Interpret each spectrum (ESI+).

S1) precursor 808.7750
[57.0338, 9][C3H5O+] [57.0700, 18][C4H9+]
[69.0699, 12][C5H9+] [71.0854, 21][C5H11+]
[81.0699, 6][C6H9+] [83.0853, 17][C6H11+]
[85.1010, 16][C6H13+] [95.0853, 12][C7H11+]
[97.1010, 20][C7H13+] [111.1163, 11][C8H15+]
[289.2898, 4] [307.2978, 8][C21H39O+]
[509.4883, 19] [523.4710, 21][C33H63O4+]
[535.5076, 100][C35H67O3+] [537.5209, 12][C35H69O3+]
[549.4844, 16] [551.4944, 6]
[563.5385, 85][C37H71O3+] [685.5767, 5]
Annotation: Ion C51H102NO5+, likely [M+NH4]+ of C51H98O5; structure open.

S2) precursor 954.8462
[81.0695, 24][C6H9+] [186.9559, 25]
[448.8922, 26] [588.2057, 25]
[603.5320, 59][C39H71O4+] [605.5468, 64][C39H73O4+]
[638.8928, 26] [653.5473, 55][C43H73O4+]
[655.5614, 100][C43H75O4+]
Annotation: Level 3: TG 58:5 | C61H108O6 | [M+NH4]+.

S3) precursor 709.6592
[59.0605, 100][C2H7N2+] [302.1187, 9]
[303.7618, 9] [492.5916, 10]
Annotation: The ion is C47H85N2O2+. This ion alone may not settle the call.

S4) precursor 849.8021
[59.0606, 100][C2H7N2+] [85.8705, 13]
[122.1238, 16] [303.7645, 17]
[798.4630, 19]
Annotation: The ion is C53H105N2O5+. This ion alone may not settle the call.

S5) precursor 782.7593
[57.0336, 26][C3H5O+] [57.0700, 33][C4H9+]
[85.1013, 56][C6H13+] [161.8508, 23]
[282.3210, 24] [355.7429, 24]
[377.4108, 28] [447.4381, 25]
[509.4890, 100][C33H65O3+] [537.5229, 80][C35H69O3+]
Annotation: Ion C49H100NO5+, likely [M+NH4]+ of C49H96O5; structure open. Likely class: Glycerolipids.

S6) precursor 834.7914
[69.0695, 7][C5H9+] [71.0854, 43][C5H11+]
[85.1009, 32][C6H13+] [97.1008, 11][C7H13+]
[109.8904, 7] [140.0268, 9]
[148.0500, 9] [311.1942, 9]
[443.9167, 9] [503.0051, 9]
[523.0021, 9] [535.5051, 26][C35H67O3+]
[537.5228, 54][C35H69O3+] [542.8910, 10]
[551.8088, 8] [561.5239, 100][C37H69O3+]
[563.5408, 69][C37H71O3+] [575.4988, 29]
Annotation: Ion C53H104NO5+, likely [M+NH4]+ of C53H100O5; structure open.

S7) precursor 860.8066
[60.0607, 11] [71.0855, 34][C5H11+]
[85.1008, 29][C6H13+] [169.0255, 15]
[232.7642, 16] [256.9429, 15]
[281.2857, 16] [361.0659, 16]
[489.9129, 17] [537.5203, 51][C35H69O3+]
[563.5383, 19][C37H71O3+] [587.5395, 100][C39H71O3+]
[589.5527, 19][C39H73O3+] [601.5121, 19]
Annotation: Ion C55H106NO5+, likely [M+NH4]+ of C55H102O5; structure open. Likely class: Glycerolipids.

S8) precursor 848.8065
[71.0855, 15][C5H11+] [74.0864, 18]
[83.0852, 32][C6H11+] [85.1007, 20][C6H13+]
[95.0852, 23][C7H11+] [97.1009, 38][C7H13+]
[111.1162, 27][C8H15+] [155.1431, 17][C10H19O+]
[443.6600, 20] [503.1017, 19]
[544.4681, 19] [549.5177, 72]
[563.5231, 36] [575.5383, 100][C38H71O3+]
[589.5433, 33][C38H71NO3+•] [662.3843, 21]
Annotation: The ion is C54H106NO5+.

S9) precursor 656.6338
[74.9572, 37] [104.0648, 55]
[163.8372, 45] [167.1517, 62]
[369.3501, 100][C27H45+] [491.6721, 58]
[557.6599, 56]
Annotation: Level 3: CE 17:0 | C44H78O2 | [M+NH4]+. Branching and the place of the chain on the backbone are not determined.

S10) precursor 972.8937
[77.0766, 10] [93.9378, 11]
[131.8882, 12] [181.1953, 12][C13H25+]
[418.1829, 13] [617.5461, 31][C40H73O4+]
[645.5782, 43][C42H77O4+] [659.5918, 22][C43H79O4+]
[673.6104, 100][C44H81O4+] [687.6279, 16][C45H83O4+]
[807.6334, 15]
Annotation: triacylglycerol; TG 59:3; C62H114O6; [M+NH4]+.

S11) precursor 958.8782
[74.9047, 11] [81.0698, 14][C6H9+]
[99.0320, 12] [121.1003, 16][C9H13+]
[181.1913, 12] [603.5317, 25][C39H71O4+]
[631.5696, 28] [633.5777, 31][C41H77O4+]
[657.5776, 49][C43H77O4+] [659.5932, 100][C43H79O4+]
Annotation: The ion is C61H116NO6+. Likely class: Glycerolipids.

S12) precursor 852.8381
[71.0855, 38][C5H11+] [85.1010, 34][C6H13+]
[95.0853, 4][C7H11+] [99.1168, 8][C7H15+]
[551.5061, 13] [565.5587, 56]
[579.5717, 100][C38H75O3+]
Annotation: Best formula C54H106O5 as [M+NH4]+; not identified further.

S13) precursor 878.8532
[69.0699, 4][C5H9+] [71.0855, 47][C5H11+]
[83.0854, 5][C6H11+] [85.1009, 34][C6H13+]
[95.0848, 5][C7H11+] [97.1007, 5][C7H13+]
[99.1165, 7][C7H15+] [111.1165, 5][C8H15+]
[113.1320, 5][C8H17+] [551.5317, 8]
[565.5544, 28][C37H73O3+] [577.5210, 10]
[579.5711, 36][C38H75O3+] [591.5504, 21]
[593.5797, 7] [605.5858, 100][C40H77O3+]
[619.5891, 6]
Annotation: Ion C56H112NO5+, likely [M+NH4]+ of C56H108O5; structure open. Likely class: Glycerolipids.

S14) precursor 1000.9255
[102.1220, 14] [256.1498, 14]
[409.9973, 15] [410.4619, 19]
[589.5179, 19][C38H69O4+] [603.5312, 18][C39H71O4+]
[617.5465, 30][C40H73O4+] [687.6196, 23]
[701.6418, 100][C46H85O4+]
Annotation: [M+NH4]+ of TG 61:3, C64H118O6 (rule-based lipid annotation).

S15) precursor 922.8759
[74.0961, 16] [175.1497, 10]
[186.9224, 10] [226.7961, 10]
[258.0753, 10] [452.7410, 11]
[472.4217, 10] [537.4839, 37][C34H65O4+]
[551.5042, 16][C35H67O4+] [565.5152, 15][C36H69O4+]
[579.5308, 20][C37H71O4+] [593.5468, 14][C38H73O4+]
[621.5793, 25][C40H77O4+] [635.5963, 18][C41H79O4+]
[649.6119, 100][C42H81O4+] [663.6210, 29]
[767.0246, 12] [776.5828, 11]
Annotation: The ion is C58H116NO6+. Likely class: Glycerolipids.

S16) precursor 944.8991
[69.0696, 20][C5H9+] [71.0855, 42][C5H11+]
[81.0695, 16][C6H9+] [83.0854, 32][C6H11+]
[85.0767, 15] [85.1009, 37][C6H13+]
[95.0859, 16][C7H11+] [97.1010, 44][C7H13+]
[111.1167, 24][C8H15+] [154.1946, 15]
[575.5037, 31][C37H67O4+] [591.5668, 100][C39H75O3+]
[619.5915, 29] [645.6132, 81][C43H81O3+]
[647.6244, 45] [671.6285, 64][C45H83O3+]
[673.6456, 30][C45H85O3+]
Annotation: Ion formula probably C61H118NO5+.

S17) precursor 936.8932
[137.8577, 20] [170.8650, 20]
[200.9571, 17] [225.0054, 19]
[271.3085, 21] [282.7587, 25]
[390.1494, 25] [551.5029, 66][C35H67O4+]
[663.6269, 100][C43H83O4+]
Annotation: The ion is C59H118NO6+. Likely class: Glycerolipids.

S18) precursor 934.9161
[71.0857, 27][C5H11+] [81.0955, 12]
[83.0855, 27][C6H11+] [85.1010, 14][C6H13+]
[95.0856, 20][C7H11+] [97.1013, 27][C7H13+]
[111.1164, 15][C8H15+] [293.6927, 14]
[315.7527, 14] [385.8177, 15]
[391.3919, 12][C27H51O+] [565.5167, 21][C36H69O4+]
[621.1626, 13] [647.6306, 89][C43H83O3+]
[661.6454, 100][C44H85O3+] [675.6506, 16]
[793.6122, 15] [801.2098, 17]
[902.5262, 14]
Annotation: Ion formula probably C60H120NO5+.

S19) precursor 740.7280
[53.9179, 17] [54.9400, 16]
[369.3517, 100][C27H45+] [460.4206, 31]
[501.2500, 23]
Annotation: Level 3: CE 23:0 | C50H90O2 | [M+NH4]+.

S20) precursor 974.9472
[69.0698, 12][C5H9+] [71.0854, 21][C5H11+]
[81.0697, 7][C6H9+] [83.0853, 24][C6H11+]
[85.1009, 18][C6H13+] [95.0855, 12][C7H11+]
[97.1008, 26][C7H13+] [109.1009, 6][C8H13+]
[111.1164, 16][C8H15+] [125.1319, 5][C9H17+]
[563.5373, 25][C37H71O3+] [565.5565, 4]
[577.5142, 9][C37H69O4+] [591.5660, 7]
[605.5476, 16][C39H73O4+] [619.5963, 5]
[647.6302, 26][C43H83O3+] [673.6455, 14][C45H85O3+]
[675.6619, 62][C45H87O3+] [687.6240, 6]
[689.6373, 7] [701.6777, 100][C47H89O3+]
Annotation: Ion formula probably C63H124NO5+.

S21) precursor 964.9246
[83.9729, 19] [121.1302, 16]
[504.6805, 21] [551.5017, 48][C35H67O4+]
[579.5308, 51][C37H71O4+] [649.1171, 21]
[663.6293, 59][C43H83O4+] [691.6589, 100][C45H87O4+]
[707.7429, 20] [726.4459, 23]
Annotation: Lipid: TG 58:0 (C61H118O6, [M+NH4]+). Sum composition; the individual chains are not resolved.

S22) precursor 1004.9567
[280.7355, 45] [474.0707, 53]
[577.5170, 63][C37H69O4+] [591.5306, 90][C38H71O4+]
[596.7437, 50] [705.6701, 100][C46H89O4+]
[717.6729, 72][C47H89O4+]
Annotation: Lipid: TG 61:1 (C64H122O6, [M+NH4]+). Sum composition; the individual chains are not resolved.

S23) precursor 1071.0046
[74.8878, 5] [81.0701, 5][C6H9+]
[83.0852, 8][C6H11+] [95.0853, 7][C7H11+]
[156.9328, 5] [192.9277, 5]
[218.9693, 7] [265.2540, 6]
[577.5197, 10] [603.5335, 30][C39H71O4+]
[631.5629, 12][C41H75O4+] [659.5911, 14]
[687.6254, 18][C45H83O4+] [715.6533, 11]
[743.6824, 21] [771.5897, 7]
[771.7200, 100][C51H95O4+] [797.7425, 10]
Annotation: Ion formula probably C69H132NO6+.

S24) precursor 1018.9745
[71.0107, 28] [72.0944, 29]
[102.0763, 31] [551.4979, 45]
[605.5445, 86] [717.6749, 66][C47H89O4+]
[719.6890, 100][C47H91O4+] [745.6981, 89]
[800.6182, 43] [960.4680, 36]
[966.0779, 35]
Annotation: Lipid: TG 62:1 (C65H124O6, [M+NH4]+).

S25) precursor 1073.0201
[83.0853, 13][C6H11+] [95.0854, 16][C7H11+]
[203.2406, 9] [213.2345, 10]
[347.3441, 11] [422.3333, 12]
[461.4689, 14][C32H61O+] [551.5025, 16]
[577.5175, 62] [605.5452, 45][C39H73O4+]
[633.5781, 11][C41H77O4+] [661.6055, 43]
[687.6270, 13][C45H83O4+] [689.6359, 45]
[717.6779, 19] [745.6929, 16][C48H91NO4+•]
[771.7103, 53][C50H93NO4+•] [773.7369, 90][C51H97O4+]
[799.7516, 100][C53H99O4+]
Annotation: The ion is C69H134NO6+. Likely class: Glycerolipids.

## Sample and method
Species: Homo sapiens
Instrument: Thermo Q Exactive Orbitrap
Preparation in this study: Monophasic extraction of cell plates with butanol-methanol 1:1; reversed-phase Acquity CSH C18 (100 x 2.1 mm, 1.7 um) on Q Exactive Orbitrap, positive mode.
Run details: material: prostate cancer cells; extract: butanol-methanol 1:1; strain: CWR22res; genotype: THEM6 overexpression; chromatography: Reversed phase; Acquity CSH C18 (100 x 2.1mm, 1.7um)
Dataset: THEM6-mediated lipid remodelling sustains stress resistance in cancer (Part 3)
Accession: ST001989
